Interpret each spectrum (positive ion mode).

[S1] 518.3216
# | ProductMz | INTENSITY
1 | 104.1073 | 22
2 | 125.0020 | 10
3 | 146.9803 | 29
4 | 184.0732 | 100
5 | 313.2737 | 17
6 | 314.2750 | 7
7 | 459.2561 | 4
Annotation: Composition C24H50NNaO7P+; not identified further. Estimated probability 1.00. Retention time: 6.6 min.
Peak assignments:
  m/z 104.1073 C5H14NO+
  m/z 146.9803 C2H5NaO4P+
  m/z 313.2737 C19H37O3+

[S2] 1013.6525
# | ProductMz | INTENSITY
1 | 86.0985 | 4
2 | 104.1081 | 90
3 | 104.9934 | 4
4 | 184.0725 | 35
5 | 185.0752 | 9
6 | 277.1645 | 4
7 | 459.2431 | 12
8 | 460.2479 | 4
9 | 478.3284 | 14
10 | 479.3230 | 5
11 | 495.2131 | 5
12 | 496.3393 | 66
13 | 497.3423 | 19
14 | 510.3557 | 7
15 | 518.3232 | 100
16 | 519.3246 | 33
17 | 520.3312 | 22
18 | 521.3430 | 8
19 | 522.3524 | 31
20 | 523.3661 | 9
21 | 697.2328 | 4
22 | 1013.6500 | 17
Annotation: Composition C48H100N2NaO14P2+; not identified further. Estimated probability 0.96. Retention time: 6.7 min.
Peak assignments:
  m/z 104.1081 C5H14NO+
  m/z 1013.6500 precursor

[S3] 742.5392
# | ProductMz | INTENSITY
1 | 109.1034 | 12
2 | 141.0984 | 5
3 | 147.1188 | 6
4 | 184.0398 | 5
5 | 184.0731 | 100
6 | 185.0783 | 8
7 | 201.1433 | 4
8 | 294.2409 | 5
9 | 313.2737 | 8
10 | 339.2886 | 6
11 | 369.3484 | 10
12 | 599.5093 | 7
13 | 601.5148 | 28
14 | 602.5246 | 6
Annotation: Composition C41H77NO8P+; not identified further. Estimated probability 0.99. Retention time: 8.4 min.
Peak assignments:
  m/z 184.0398 C11H6NO2+
  m/z 294.2409 C18H32NO2+
  m/z 313.2737 C19H37O3+
  m/z 339.2886 C21H39O3+
  m/z 369.3484 C27H45+
  m/z 601.5148 C39H69O4+
  m/z 602.5246 C35H73NO4P+

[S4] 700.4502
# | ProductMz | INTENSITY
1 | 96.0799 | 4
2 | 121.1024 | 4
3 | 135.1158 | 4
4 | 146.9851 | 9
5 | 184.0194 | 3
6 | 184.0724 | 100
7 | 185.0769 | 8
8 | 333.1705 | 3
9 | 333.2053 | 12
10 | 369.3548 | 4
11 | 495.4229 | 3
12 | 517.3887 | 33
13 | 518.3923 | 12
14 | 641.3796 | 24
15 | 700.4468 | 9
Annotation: Composition C35H68NNaO9P+; not identified further. Estimated probability 0.98. Retention time: 8.7 min.
Peak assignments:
  m/z 146.9851 C4H4O4P+
  m/z 641.3796 C32H59NaO9P+ (loss of C3H9N)
  m/z 700.4468 precursor

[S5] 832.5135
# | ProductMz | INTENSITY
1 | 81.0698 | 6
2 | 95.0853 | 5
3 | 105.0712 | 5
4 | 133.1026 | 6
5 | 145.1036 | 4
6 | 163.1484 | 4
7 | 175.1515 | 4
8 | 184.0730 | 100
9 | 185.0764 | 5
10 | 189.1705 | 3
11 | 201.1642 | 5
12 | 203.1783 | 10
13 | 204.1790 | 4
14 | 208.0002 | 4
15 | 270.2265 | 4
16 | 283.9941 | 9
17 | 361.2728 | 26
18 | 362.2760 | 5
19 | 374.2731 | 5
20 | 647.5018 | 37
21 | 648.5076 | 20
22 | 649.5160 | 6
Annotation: Level 3: PS 40:8 | C46H74NO10P | [M+H]+. Retention time: 9.6 min.
Peak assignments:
  m/z 81.0698 C6H9+
  m/z 95.0853 C7H11+
  m/z 201.1642 C15H21+
  m/z 203.1783 C15H23+
  m/z 208.0002 C5H7NO6P+
  m/z 283.9941 C10H7NO7P+
  m/z 361.2728 C23H37O3+
  m/z 649.5160 C43H69O4+

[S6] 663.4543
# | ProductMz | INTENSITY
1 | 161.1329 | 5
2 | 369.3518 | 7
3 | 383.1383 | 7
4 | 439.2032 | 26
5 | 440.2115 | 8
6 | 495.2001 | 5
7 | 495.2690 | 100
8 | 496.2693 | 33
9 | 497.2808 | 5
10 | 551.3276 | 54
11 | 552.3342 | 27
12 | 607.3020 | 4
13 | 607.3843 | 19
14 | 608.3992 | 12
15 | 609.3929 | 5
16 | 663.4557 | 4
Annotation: Tris(2,4-di-tert-butylphenyl)phosphate, C42H63O4P, [M+H]+, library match (level 2). SMILES CC(C)(C)c1ccc(OP(=O)(Oc2ccc(C(C)(C)C)cc2C(C)(C)C)Oc2ccc(C(C)(C)C)cc2C(C)(C)C)c(C(C)(C)C)c1. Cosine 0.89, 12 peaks. Retention time: 11.8 min.
Peak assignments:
  m/z 383.1383 C22H24O4P+
  m/z 439.2032 C26H32O4P+
  m/z 551.3276 C34H48O4P+
  m/z 663.4557 precursor

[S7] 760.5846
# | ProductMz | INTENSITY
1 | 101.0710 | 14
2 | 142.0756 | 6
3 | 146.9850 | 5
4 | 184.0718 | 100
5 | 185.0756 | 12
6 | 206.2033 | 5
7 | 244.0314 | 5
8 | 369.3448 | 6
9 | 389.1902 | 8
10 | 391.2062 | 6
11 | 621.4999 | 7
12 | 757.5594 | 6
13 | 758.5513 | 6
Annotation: Likely formula C42H82NO8P ([M+H]+, ion C42H83NO8P+). Estimated probability 0.95. Retention time: 11.9 min.
Peak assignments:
  m/z 146.9850 C4H4O4P+

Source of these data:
Species: Mus musculus
Acquired on: maXis
Study design: Blood samples from antibiotic-treated mice were profiled by mass spectrometry.
Method: maXis qTOF
Material: blood
Study: Antibiotic Mice blood 2.11.19
Accession: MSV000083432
